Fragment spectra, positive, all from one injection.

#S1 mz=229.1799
81.0702[100] C6H9+ loss of C7H16O3, 137.1327[82] C10H17+ loss of C3H8O3, 95.0857[80] C7H11+ loss of C6H14O3, 161.1328[73] C12H17+ loss of CH8O3, 147.1171[41] C11H15+ loss of C2H10O3, 121.1014[38] C9H13+ loss of C4H12O3, 69.0703[32] C5H9+ loss of C8H16O3, 119.0857[32] C9H11+ loss of C4H14O3, 133.1013[31] C10H13+ loss of C3H12O3, 179.1433[29] C12H19O+ loss of CH6O2, 105.0699[26] C8H9+ loss of C5H16O3, 67.0547[23] C5H7+ loss of C8H18O3, 165.1275[23], 155.1434[22] C10H19O+ loss of C3H6O2
ID: Level 3: related to FA 12:1;O, with +CH2 (+14.0157 Da). Formula C13H24O3, [M+H]+. The formula is firmer than the structure. tR 4.9 min.

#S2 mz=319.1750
129.0184[100] C5H5O4+ loss of C10H22O3, 185.0811[52] C9H13O4+ loss of C6H14O3, 143.0341[36] C6H7O4+ loss of C9H20O3, 119.0341[6] C4H7O4+, 101.0234[5] C4H5O3+, 171.0291[5] C7H7O5+ loss of C8H20O2, 139.0028[4], 57.0704[4], 217.1077[3], 251.1018[3], 157.0135[3], 186.0845[3], 130.0218[2], 111.0077[2]
ID: Ion C15H27O7+, likely [M+H]+ of C15H26O7; structure open. Likely class: Carboxylic acids and derivatives. Confidence 1.00. tR 4.9 min.
Candidates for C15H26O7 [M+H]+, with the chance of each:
  CCCCOC(=O)CC(O)(CC(=O)OCCCC)C(=O)OC (in silico) 0.12
  CCCCOC(=O)CC(O)(CC(=O)OC)C(=O)OCCCC (in silico) 0.07
  CCCCOC(CC(=O)OC)(CC(=O)OCCC)C(=O)OC 0.03
  other 0.78

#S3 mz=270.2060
86.0967[100] C5H12N+ loss of C10H16O3, 146.1177[80] C7H16NO2+ loss of C8H12O, 242.0671[35], 97.1013[22] C7H13+ loss of C8H15NO3, 55.0548[18] C4H7+, 270.2068[15] precursor, 81.0701[13] C6H9+ loss of C9H19NO3, 210.1856[13] C13H24NO+ loss of C2H4O2, 130.0501[12] C5H8NO3+ loss of C10H20, 125.0962[11] C8H13O+ loss of C7H15NO2, 209.1172[11], 95.0858[11] C7H11+ loss of C8H17NO3, 69.0703[10] C5H9+, 91.0543[8] C7H7+ loss of C8H21NO3
ID: Composition C15H28NO3+; not identified further. Confidence 1.00. tR 4.9 min.
Candidates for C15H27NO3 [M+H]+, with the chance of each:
  methyl (2R)-4-methyl-2-[[(E)-oct-2-enoyl]amino]pentanoate, CCCCCC=CC(=O)NC(CC(C)C)C(=O)OC 0.10
  other 0.90

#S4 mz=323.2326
204.1750[100] C14H22N+ loss of C4H9NO3, 323.2331[64] precursor, 281.2223[17] C16H29N2O2+ loss of C2H2O, 84.0810[11] C5H10N+, 144.1018[6] C7H14NO2+ loss of C11H17NO, 87.0444[6] C4H7O2+, 205.1781[6], 138.1279[4] C9H16N+ loss of C9H15NO3, 291.2061[3], 95.0856[2]
ID: Ion formula probably C18H31N2O3+. Confidence 0.51. tR 5.0 min.

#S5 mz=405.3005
309.2574[100] C23H33+ loss of C2H8O4, 355.2638[68] C24H35O2+ loss of CH6O2, 145.1013[34] C11H13+, 373.2739[30] C24H37O3+ loss of CH4O, 337.2526[29] C24H33O+ loss of CH8O3, 149.1329[21] C11H17+, 369.2787[19] C25H37O2+ loss of 2 H2O, 199.1494[17] C15H19+, 215.1796[16] C16H23+ loss of C9H18O4, 319.2417[11] C24H31+ loss of CH10O4, 310.2615[11], 147.1168[11] C11H15+, 213.1645[10] C16H21+ loss of C9H20O4, 201.1639[10] C15H21+
ID: [M+H]+, C25H40O4, CC12CCC(O)CC1CCC1C2CC(=O)C2(C)C(C(C)CCC(=O)OC)CCC12, methyl (3alpha)-3-hydroxy-12-oxocholan-24-oate [level 2]. tR 5.3 min.

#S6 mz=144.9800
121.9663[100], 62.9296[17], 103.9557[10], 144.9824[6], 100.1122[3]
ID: No annotation. tR 5.8 min.

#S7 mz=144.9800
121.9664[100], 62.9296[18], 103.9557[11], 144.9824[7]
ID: No confident match or formula. tR 6.7 min.

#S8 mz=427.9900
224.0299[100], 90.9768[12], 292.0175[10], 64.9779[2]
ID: Not annotated. tR 7.2 min.

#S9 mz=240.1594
205.1227[100] C13H17O2+ loss of H2O + NH3, 163.0756[51] C10H11O2+ loss of C3H11NO, 159.1171[39] C12H15+ loss of CH7NO3, 193.1017[21], 130.0501[20], 119.0855[12] C9H11+ loss of C4H11NO3, 221.1543[12], 83.0859[10] C6H11+ loss of C7H11NO3, 95.0858[10] C7H11+ loss of C6H11NO3, 194.1045[9], 89.0599[9], 81.0703[9] C6H9+ loss of C7H13NO3, 105.0337[8] C7H5O+ loss of C6H17NO2, 111.0806[8] C7H11O+ loss of C6H11NO2
ID: Composition C13H22NO3+; not identified further. Confidence 1.00. tR 8.2 min.

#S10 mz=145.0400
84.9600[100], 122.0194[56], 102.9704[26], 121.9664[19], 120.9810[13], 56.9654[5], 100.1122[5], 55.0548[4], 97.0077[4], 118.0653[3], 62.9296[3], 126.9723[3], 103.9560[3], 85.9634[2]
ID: No confident match or formula. tR 8.5 min.

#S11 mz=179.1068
105.0336[100] C7H5O+ loss of C4H10O, 106.0369[17], 95.0492[4], 135.0554[2]
ID: Ion C11H15O2+, likely [M+H]+ of C11H14O2; structure open. Confidence 0.99. tR 8.6 min.

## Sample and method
Sample origin: Homo sapiens
Instrument: Q Exactive
Method: C18 positive ESI, Q Exactive
Clinical group: healthy
Material: urine
Extract: methanol
Title: Amerindians UrbanizationGradient
